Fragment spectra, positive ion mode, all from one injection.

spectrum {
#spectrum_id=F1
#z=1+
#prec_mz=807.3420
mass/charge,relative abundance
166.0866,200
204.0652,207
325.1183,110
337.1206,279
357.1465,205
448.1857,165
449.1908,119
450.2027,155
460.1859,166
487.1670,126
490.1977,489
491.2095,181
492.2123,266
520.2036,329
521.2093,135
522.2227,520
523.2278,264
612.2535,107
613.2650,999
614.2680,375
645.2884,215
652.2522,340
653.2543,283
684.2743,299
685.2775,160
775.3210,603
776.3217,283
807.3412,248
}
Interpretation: C41H51N4O13+; most likely C41H50N4O13 as [M+H]+. No structure assigned. Class: Tetrapyrroles and derivatives. Estimated probability 0.91. tR 4.7 min.
Structure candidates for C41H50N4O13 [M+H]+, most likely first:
- 0.50 C=CC1=C(C)C(Cc2[nH]c(C3c4[nH]c(Cc5[nH]c(C=O)c(C)c5CCOC5OC(CO)C(O)C(O)C5O)c(C)c4C(=O)C3C(=O)OC)c(CCC(=O)O)c2C)NC1=O
- 0.50 other
Assigned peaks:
- 807.3412 C41H51N4O13+ (precursor)
- 775.3210 C40H47N4O12+ (loss of CH4O)
- 685.2775 C38H41N2O10+
- 684.2743 C34H42N3O12+
- 645.2884 C34H45O12+
- 523.2278 C25H35N2O10+
- 522.2227 C28H32N3O7+
- 520.2036 C22H34NO13+
- 492.2123 C27H30N3O6+
- 490.1977 C27H28N3O6+
- 487.1670 C19H27N4O11+
- 460.1859 C26H26N3O5+
- 450.2027 C25H28N3O5+
- 449.1908 C22H29N2O8+
- 448.1857 C25H26N3O5+
- 357.1465 C19H21N2O5+
- 337.1206 C7H21N4O11+
- 325.1183 C18H17N2O4+
- 204.0652 C11H10NO3+
- 166.0866 C9H12NO2+

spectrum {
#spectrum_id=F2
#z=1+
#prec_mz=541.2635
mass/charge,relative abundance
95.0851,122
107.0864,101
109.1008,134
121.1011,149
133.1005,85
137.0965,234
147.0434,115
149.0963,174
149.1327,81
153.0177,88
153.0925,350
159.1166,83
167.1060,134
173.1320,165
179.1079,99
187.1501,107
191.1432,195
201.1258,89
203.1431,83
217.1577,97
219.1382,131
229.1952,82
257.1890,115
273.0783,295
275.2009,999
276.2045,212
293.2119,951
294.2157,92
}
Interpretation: Ion formula C27H41O11+; adduct and structure open. Estimated probability 0.98. tR 4.9 min.
Assigned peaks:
- 293.2119 C18H29O3+
- 275.2009 C18H27O2+
- 257.1890 C18H25O+
- 229.1952 C17H25+
- 219.1382 C14H19O2+
- 203.1431 C14H19O+
- 191.1432 C13H19O+
- 173.1320 C13H17+
- 167.1060 C10H15O2+
- 159.1166 C12H15+
- 153.0177 C7H5O4+
- 149.1327 C11H17+
- 149.0963 C10H13O+
- 147.0434 C9H7O2+
- 137.0965 C9H13O+
- 133.1005 C10H13+
- 121.1011 C9H13+
- 109.1008 C8H13+
- 107.0864 C8H11+
- 95.0851 C7H11+

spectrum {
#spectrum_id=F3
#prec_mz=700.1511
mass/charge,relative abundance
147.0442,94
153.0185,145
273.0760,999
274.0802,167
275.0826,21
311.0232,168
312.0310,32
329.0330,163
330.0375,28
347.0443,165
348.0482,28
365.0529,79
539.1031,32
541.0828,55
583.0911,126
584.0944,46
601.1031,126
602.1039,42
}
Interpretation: No confident match or formula. tR 4.8 min.

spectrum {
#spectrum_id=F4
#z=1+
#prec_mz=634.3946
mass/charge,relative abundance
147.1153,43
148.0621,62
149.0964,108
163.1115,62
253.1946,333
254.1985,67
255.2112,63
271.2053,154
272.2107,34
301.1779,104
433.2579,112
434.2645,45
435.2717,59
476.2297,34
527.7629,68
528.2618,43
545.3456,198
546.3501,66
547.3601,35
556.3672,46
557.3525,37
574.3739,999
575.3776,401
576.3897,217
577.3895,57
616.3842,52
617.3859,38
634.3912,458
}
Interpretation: C35H56NO9+; most likely C35H55NO9 as [M+H]+. No structure assigned. Class: Steroids and steroid derivatives. Estimated probability 0.95. tR 4.5 min.
Structure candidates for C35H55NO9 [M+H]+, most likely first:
- 0.19 CC(=O)OC1CC(C)CNC12OC1CC3C4CC=C5CC(OC6OC(CO)C(O)C(O)C6O)CCC5(C)C4CCC3(C)C1C2C (in silico)
- 0.81 other
Assigned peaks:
- 634.3912 C35H56NO9+ (precursor)
- 616.3842 C35H54NO8+ (loss of H2O)
- 576.3897 C33H54NO7+ (loss of C2H2O2)
- 574.3739 C33H52NO7+ (loss of C2H4O2)
- 545.3456 C32H49O7+ (loss of C3H7NO2)
- 433.2579 C25H37O6+
- 271.2053 C19H27O+
- 255.2112 C19H27+
- 253.1946 C19H25+
- 163.1115 C11H15O+
- 149.0964 C10H13O+

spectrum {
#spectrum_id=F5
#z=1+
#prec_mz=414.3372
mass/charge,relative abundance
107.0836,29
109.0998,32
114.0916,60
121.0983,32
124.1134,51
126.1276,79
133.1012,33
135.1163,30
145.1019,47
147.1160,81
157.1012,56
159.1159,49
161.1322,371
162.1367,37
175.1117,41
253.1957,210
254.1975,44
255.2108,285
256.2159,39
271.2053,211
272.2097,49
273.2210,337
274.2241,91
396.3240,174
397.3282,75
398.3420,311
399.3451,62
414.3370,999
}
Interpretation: Ion formula C27H44NO2+; adduct and structure open. Class: Steroids and steroid derivatives. Possibly formed in the source. Estimated probability 1.00. tR 4.5 min.
Assigned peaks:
- 414.3370 C27H44NO2+ (precursor)
- 273.2210 C19H29O+
- 271.2053 C19H27O+
- 255.2108 C19H27+
- 253.1957 C19H25+
- 175.1117 C12H15O+
- 161.1322 C12H17+
- 157.1012 C12H13+
- 147.1160 C11H15+
- 145.1019 C11H13+
- 135.1163 C10H15+
- 133.1012 C10H13+
- 126.1276 C8H16N+
- 114.0916 C6H12NO+

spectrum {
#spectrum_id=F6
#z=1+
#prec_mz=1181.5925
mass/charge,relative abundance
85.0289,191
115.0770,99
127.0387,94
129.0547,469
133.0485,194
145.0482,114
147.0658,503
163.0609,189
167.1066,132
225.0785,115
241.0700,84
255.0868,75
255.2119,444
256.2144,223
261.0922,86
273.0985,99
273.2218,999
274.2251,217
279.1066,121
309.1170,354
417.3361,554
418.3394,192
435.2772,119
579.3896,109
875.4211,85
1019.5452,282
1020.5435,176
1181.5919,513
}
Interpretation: Ion formula C56H93O26+; adduct and structure open. Class: Steroids and steroid derivatives. Estimated probability 0.99. tR 4.7 min.
Assigned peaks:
- 1181.5919 C56H93O26+ (precursor)
- 1019.5452 C50H83O21+
- 417.3361 C27H45O3+
- 309.1170 C12H21O9+
- 279.1066 C11H19O8+
- 273.2218 C19H29O+
- 261.0922 C18H13O2+
- 255.2119 C19H27+
- 255.0868 C12H15O6+
- 241.0700 C11H13O6+
- 167.1066 C10H15O2+
- 163.0609 C6H11O5+
- 147.0658 C6H11O4+
- 129.0547 C6H9O3+
- 127.0387 C6H7O3+
- 85.0289 C4H5O2+

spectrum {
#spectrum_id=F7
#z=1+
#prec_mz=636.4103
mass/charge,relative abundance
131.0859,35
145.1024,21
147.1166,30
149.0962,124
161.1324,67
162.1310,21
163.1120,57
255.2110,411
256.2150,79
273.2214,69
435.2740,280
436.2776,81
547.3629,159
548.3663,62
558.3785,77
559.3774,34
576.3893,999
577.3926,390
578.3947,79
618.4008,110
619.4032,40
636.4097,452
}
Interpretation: C35H58NO9+; most likely C35H57NO9 as [M+H]+. No structure assigned. Class: Steroids and steroid derivatives. Estimated probability 0.95. tR 4.3 min.
Structure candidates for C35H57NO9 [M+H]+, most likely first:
- 0.19 CC(=O)OC1CC(C)CNC12OC1CC3C4CCC5CC(OC6OC(CO)C(O)C(O)C6O)CCC5(C)C4CCC3(C)C1C2C (in silico)
- 0.81 other
Assigned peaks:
- 636.4097 C35H58NO9+ (precursor)
- 618.4008 C35H56NO8+ (loss of H2O)
- 576.3893 C33H54NO7+ (loss of C2H4O2)
- 558.3785 C33H52NO6+ (loss of C2H6O3)
- 547.3629 C32H51O7+ (loss of C3H7NO2)
- 435.2740 C25H39O6+
- 273.2214 C19H29O+
- 255.2110 C19H27+
- 163.1120 C11H15O+
- 161.1324 C12H17+
- 149.0962 C10H13O+

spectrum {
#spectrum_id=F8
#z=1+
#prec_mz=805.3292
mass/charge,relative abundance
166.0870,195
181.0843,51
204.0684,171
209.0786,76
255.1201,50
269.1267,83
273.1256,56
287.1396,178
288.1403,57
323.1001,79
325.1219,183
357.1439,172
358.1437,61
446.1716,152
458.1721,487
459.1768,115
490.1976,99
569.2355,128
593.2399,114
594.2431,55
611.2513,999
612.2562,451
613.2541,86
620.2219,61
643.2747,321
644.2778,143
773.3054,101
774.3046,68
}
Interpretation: Level 3: C41H48N4O13 | [M+H]+ | Ep-PxB-5 or isomer | C=CC1=C(C)C(=Cc2[nH]c(C3c4[nH]c(Cc5[nH]c(C=O)c(C)c5CCOC5OC(CO)C(O)C(O)C5O)c(C)c4C(=O)C3C(=O)OC)c(CCC(=O)O)c2C)NC1=O. tR 5.0 min.
Assigned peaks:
- 773.3054 C40H45N4O12+ (loss of CH4O)
- 569.2355 C26H37N2O12+
- 490.1976 C27H28N3O6+
- 458.1721 C26H24N3O5+
- 446.1716 C25H24N3O5+
- 357.1439 C19H21N2O5+
- 325.1219 C23H17O2+
- 287.1396 C16H19N2O3+
- 204.0684 C14H8N2+•
- 166.0870 C9H12NO2+

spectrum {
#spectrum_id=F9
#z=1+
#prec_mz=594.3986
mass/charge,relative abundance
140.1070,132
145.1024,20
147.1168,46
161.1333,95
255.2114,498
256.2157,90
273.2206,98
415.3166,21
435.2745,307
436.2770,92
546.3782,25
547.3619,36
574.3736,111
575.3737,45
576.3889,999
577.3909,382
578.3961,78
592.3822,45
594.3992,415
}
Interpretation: C33H56NO8+; most likely C33H55NO8 as [M+H]+. No structure assigned. Class: Steroids and steroid derivatives. Estimated probability 0.94. tR 4.4 min.
Structure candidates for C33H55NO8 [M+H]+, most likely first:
- 0.18 CC1CNC2(OC3CC4C5CCC6CC(OC7OC(CO)C(O)C(O)C7O)CCC6(C)C5CCC4(C)C3C2C)C(O)C1 (in silico)
- 0.82 other
Assigned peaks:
- 594.3992 C33H56NO8+ (precursor)
- 576.3889 C33H54NO7+ (loss of H2O)
- 435.2745 C25H39O6+
- 273.2206 C19H29O+
- 255.2114 C19H27+
- 161.1333 C12H17+
- 147.1168 C11H15+
- 140.1070 C8H14NO+

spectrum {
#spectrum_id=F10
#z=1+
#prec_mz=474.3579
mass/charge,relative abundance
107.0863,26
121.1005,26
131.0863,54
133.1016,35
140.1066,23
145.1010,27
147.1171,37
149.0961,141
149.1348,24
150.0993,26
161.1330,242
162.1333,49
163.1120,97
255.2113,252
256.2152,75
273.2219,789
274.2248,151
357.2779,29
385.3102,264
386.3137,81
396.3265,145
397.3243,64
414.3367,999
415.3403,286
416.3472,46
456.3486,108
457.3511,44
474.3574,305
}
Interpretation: Ion formula C29H48NO4+; adduct and structure open. Class: Steroids and steroid derivatives. Estimated probability 0.99. tR 4.3 min.
Assigned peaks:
- 474.3574 C29H48NO4+ (precursor)
- 456.3486 C29H46NO3+ (loss of H2O)
- 414.3367 C27H44NO2+ (loss of C2H4O2)
- 396.3265 C27H42NO+ (loss of C2H6O3)
- 385.3102 C26H41O2+ (loss of C3H7NO2)
- 273.2219 C19H29O+
- 255.2113 C19H27+
- 163.1120 C11H15O+
- 161.1330 C12H17+
- 149.0961 C10H13O+
- 131.0863 C10H11+

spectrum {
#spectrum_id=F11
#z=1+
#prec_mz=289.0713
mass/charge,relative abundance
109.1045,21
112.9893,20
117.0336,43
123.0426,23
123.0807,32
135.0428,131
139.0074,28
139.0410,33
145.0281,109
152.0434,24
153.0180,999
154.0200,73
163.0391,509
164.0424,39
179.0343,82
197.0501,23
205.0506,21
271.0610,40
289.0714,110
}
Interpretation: Level 2: Eriodictyol | C15H12O6 | [M+H]+ | Oc1ccc(C2CC(=O)c3c(O)cc(O)cc3O2)cc1O The spectrum does not separate it from 3-(3,4-Dihydroxyphenyl)-1-(2,4,6-trihydroxyphenyl)prop-2-en-1-one (O=C(C=Cc1ccc(O)c(O)c1)c1c(O)cc(O)cc1O). Class: Flavonoids. tR 4.4 min.
Assigned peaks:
- 289.0714 C15H13O6+ (precursor)
- 271.0610 C15H11O5+ (loss of H2O)
- 205.0506 C11H9O4+ (loss of C4H4O2)
- 179.0343 C9H7O4+
- 163.0391 C9H7O3+
- 153.0180 C7H5O4+
- 145.0281 C9H5O2+
- 117.0336 C8H5O+

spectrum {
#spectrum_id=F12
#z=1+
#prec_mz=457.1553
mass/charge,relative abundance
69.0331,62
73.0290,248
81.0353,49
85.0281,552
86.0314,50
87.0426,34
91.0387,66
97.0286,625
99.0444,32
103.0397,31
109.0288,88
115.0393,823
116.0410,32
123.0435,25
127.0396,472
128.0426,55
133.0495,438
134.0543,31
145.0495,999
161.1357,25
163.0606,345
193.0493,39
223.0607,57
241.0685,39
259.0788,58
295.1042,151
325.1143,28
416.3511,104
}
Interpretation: Ion formula C17H29O14+; adduct and structure open. Class: Organooxygen compounds. Estimated probability 0.97. tR 4.6 min.
Assigned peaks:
- 223.0607 C11H11O5+
- 163.0606 C6H11O5+
- 145.0495 C6H9O4+
- 133.0495 C5H9O4+
- 127.0396 C6H7O3+
- 115.0393 C5H7O3+
- 109.0288 C6H5O2+
- 97.0286 C5H5O2+
- 91.0387 C3H7O3+
- 85.0281 C4H5O2+
- 73.0290 C3H5O2+
- 69.0331 C4H5O+

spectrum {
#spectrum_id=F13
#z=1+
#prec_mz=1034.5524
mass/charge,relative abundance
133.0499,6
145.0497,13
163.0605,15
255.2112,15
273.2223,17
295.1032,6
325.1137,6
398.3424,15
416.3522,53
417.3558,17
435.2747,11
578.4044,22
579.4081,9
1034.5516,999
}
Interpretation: Formula C50H83NO21, ion [M+H]+. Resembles Tomatine (CC1CCC2(NC1)OC1CC3C4CCC5CC(OC6OC(CO)C(OC7OC(CO)C(O)C(OC8OCC(O)C(O)C8O)C7OC7OC(CO)C(O)C(O)C7O)C(O)C6O)CCC5(C)C4CCC3(C)C1C2C) but not peak for peak; possibly an isomer. (Steroids and steroid derivatives). tR 4.6 min.
Assigned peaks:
- 1034.5516 C50H84NO21+ (precursor)
- 578.4044 C33H56NO7+
- 435.2747 C25H39O6+
- 416.3522 C27H46NO2+
- 398.3424 C27H44NO+
- 325.1137 C12H21O10+
- 295.1032 C11H19O9+
- 273.2223 C19H29O+
- 255.2112 C19H27+
- 163.0605 C6H11O5+
- 145.0497 C6H9O4+
- 133.0499 C5H9O4+

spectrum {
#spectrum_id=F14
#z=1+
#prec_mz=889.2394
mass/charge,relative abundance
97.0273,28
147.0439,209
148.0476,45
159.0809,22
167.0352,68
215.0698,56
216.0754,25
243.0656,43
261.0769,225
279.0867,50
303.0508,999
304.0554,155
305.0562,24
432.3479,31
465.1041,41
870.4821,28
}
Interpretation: Ion formula C41H45O22+; adduct and structure open. Class: Flavonoids. Estimated probability 0.99. tR 4.2 min.
Assigned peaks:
- 465.1041 C21H21O12+
- 303.0508 C15H11O7+
- 279.0867 C14H15O6+
- 261.0769 C14H13O5+
- 243.0656 C14H11O4+
- 215.0698 C13H11O3+
- 147.0439 C9H7O2+

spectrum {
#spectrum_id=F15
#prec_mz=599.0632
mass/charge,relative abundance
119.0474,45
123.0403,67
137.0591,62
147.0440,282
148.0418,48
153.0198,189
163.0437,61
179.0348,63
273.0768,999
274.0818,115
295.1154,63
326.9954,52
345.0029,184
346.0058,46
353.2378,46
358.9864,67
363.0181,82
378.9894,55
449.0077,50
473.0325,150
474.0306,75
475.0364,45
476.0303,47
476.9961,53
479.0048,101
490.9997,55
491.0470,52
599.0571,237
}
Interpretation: Unassigned. tR 4.8 min.

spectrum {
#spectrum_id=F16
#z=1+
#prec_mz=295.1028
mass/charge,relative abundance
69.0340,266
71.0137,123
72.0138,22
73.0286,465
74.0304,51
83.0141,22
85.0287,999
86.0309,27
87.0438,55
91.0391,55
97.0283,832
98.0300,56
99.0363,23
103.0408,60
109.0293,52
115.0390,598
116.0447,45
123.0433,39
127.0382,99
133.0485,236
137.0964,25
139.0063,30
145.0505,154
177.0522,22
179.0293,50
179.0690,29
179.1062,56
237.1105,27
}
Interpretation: Ion formula C11H19O9+; adduct and structure open. Estimated probability 1.00. Co-elutes with F12, which gives this ion as a fragment: possibly formed in the source. tR 4.6 min.
Assigned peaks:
- 145.0505 C6H9O4+
- 127.0382 C6H7O3+
- 115.0390 C5H7O3+
- 109.0293 C6H5O2+
- 97.0283 C5H5O2+
- 91.0391 C3H7O3+
- 87.0438 C4H7O2+
- 85.0287 C4H5O2+
- 73.0286 C3H5O2+
- 71.0137 C3H3O2+
- 69.0340 C4H5O+

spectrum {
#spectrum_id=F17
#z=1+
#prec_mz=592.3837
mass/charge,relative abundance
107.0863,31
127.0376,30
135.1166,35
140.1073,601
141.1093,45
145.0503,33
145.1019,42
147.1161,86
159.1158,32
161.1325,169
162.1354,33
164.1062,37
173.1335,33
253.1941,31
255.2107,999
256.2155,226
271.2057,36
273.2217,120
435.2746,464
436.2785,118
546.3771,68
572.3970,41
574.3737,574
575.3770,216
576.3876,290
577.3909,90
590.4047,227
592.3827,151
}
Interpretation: C33H54NO8+; most likely C33H53NO8 as [M+H]+. No structure assigned. Class: Steroids and steroid derivatives. Estimated probability 0.92. tR 4.4 min.
Structure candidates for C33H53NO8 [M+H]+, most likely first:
- 0.11 CC1CNC2(OC3CC4C5CCC6CC(OC7OC(CO)C(O)C(O)C7O)CCC6(C)C5CCC4(C)C3C2C)C(=O)C1 (in silico)
- 0.04 CC1CN=C(C(C)C2CCC3C4CC(O)C5CC(OC6OC(CO)C(O)C(O)C6O)CCC5(C)C4CCC23C)CC1=O (in silico)
- 0.85 other
Assigned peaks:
- 592.3827 C33H54NO8+ (precursor)
- 574.3737 C33H52NO7+ (loss of H2O)
- 546.3771 C32H52NO6+ (loss of CH2O2)
- 435.2746 C25H39O6+
- 273.2217 C19H29O+
- 255.2107 C19H27+
- 161.1325 C12H17+
- 147.1161 C11H15+
- 145.1019 C11H13+
- 140.1073 C8H14NO+

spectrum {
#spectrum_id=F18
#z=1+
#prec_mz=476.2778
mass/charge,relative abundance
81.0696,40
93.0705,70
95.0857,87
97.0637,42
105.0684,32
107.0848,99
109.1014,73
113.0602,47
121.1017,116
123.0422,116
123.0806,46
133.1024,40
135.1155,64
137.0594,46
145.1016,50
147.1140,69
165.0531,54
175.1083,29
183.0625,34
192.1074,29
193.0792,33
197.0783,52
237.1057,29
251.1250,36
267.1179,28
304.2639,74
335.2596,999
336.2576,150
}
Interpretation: LPE 18:3, C23H42NO7P, [M+H]+; lysophosphatidylethanolamine by its class-specific fragments. Double-bond position and branching are not determined. tR 6.4 min.
Assigned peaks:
- 335.2596 C21H35O3+
- 304.2639 C20H34NO+
- 145.1016 C11H13+
- 137.0594 C8H9O2+
- 123.0806 C8H11O+
- 121.1017 C9H13+
- 113.0602 C6H9O2+
- 109.1014 C8H13+
- 107.0848 C8H11+
- 95.0857 C7H11+
- 93.0705 C7H9+

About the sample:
Organism listed for the study: Homo sapiens
Instrument: maXis
Material: tomatoes.A
Method: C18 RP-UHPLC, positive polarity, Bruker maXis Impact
Extract: ethanol
Project: CIAO C18-LC-MS/MS Positive Polarity
MassIVE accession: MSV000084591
